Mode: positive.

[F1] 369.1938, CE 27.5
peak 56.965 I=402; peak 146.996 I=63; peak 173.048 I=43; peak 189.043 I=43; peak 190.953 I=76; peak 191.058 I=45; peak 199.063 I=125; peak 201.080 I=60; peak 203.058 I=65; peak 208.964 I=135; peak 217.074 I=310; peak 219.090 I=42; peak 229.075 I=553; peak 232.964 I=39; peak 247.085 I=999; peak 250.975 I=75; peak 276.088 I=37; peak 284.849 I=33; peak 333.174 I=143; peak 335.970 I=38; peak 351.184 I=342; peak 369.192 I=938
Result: Unassigned.

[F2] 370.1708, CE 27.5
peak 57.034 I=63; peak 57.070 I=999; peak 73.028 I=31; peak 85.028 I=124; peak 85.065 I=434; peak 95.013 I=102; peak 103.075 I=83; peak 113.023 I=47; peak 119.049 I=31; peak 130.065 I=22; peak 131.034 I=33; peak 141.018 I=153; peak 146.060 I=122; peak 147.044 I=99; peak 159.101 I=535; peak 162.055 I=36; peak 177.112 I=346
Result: Likely formula C14H24O10 ([M+NH4]+, ion C14H28NO10+).

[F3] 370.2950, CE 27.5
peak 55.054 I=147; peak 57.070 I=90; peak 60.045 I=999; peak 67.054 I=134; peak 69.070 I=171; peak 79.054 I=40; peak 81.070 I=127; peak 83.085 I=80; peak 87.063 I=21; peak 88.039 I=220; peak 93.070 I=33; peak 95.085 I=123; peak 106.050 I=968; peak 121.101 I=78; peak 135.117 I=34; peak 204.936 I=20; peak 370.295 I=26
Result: The ion is C21H40NO4+. Class: Carboxylic acids and derivatives.

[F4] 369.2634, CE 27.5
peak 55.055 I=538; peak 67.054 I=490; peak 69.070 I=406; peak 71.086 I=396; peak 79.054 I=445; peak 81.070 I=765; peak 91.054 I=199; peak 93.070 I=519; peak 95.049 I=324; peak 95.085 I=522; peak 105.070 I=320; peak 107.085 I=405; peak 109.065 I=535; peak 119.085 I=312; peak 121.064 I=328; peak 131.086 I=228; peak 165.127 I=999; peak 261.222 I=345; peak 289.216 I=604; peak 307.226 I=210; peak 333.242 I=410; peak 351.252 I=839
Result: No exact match. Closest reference: Protolichesterinic acid, C=C1C(=O)OC(CCCCCCCCCCCCC)C1C(=O)O ([M+H]+ 325.2373), shifted by +44.0262 (+C2H4O). That gives C21H36O5 ([M+H]+). The formula is firmer than the structure.

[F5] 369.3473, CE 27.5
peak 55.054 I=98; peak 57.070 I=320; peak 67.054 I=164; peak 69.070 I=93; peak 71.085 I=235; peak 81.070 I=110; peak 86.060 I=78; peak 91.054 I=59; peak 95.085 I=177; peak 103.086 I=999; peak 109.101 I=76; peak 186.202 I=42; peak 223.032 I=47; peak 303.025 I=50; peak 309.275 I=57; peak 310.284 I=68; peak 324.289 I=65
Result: The ion is C22H45N2O2+.

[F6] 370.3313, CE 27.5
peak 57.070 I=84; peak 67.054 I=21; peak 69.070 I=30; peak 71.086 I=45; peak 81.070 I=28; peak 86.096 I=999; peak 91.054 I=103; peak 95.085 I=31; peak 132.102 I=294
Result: Likely formula C22H43NO3 ([M+H]+, ion C22H44NO3+). Class: Carboxylic acids and derivatives.
Structure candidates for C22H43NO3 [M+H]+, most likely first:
  Leu-C16:0, CCCCCCCCCCCCCCCC(=O)NC(CC(C)C)C(=O)O, p=0.30
  N-Palmitoyl isoleucine, CCCCCCCCCCCCCCCC(=O)NC(C(=O)O)C(C)CC, p=0.09
  other, p=0.61

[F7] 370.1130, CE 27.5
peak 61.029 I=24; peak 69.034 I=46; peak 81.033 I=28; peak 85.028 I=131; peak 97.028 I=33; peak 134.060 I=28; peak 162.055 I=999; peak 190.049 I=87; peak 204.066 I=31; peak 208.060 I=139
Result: The ion is C16H20NO9+.

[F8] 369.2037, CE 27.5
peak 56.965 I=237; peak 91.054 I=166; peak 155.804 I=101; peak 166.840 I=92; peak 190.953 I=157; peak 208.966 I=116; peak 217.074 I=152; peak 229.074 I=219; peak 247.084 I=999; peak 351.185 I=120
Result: Unassigned.

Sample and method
Source given for the study: Zea mays
MS platform: Q Exactive
Data set: Reference metabolome of Zea mays, several tissues, redundant spectra removed
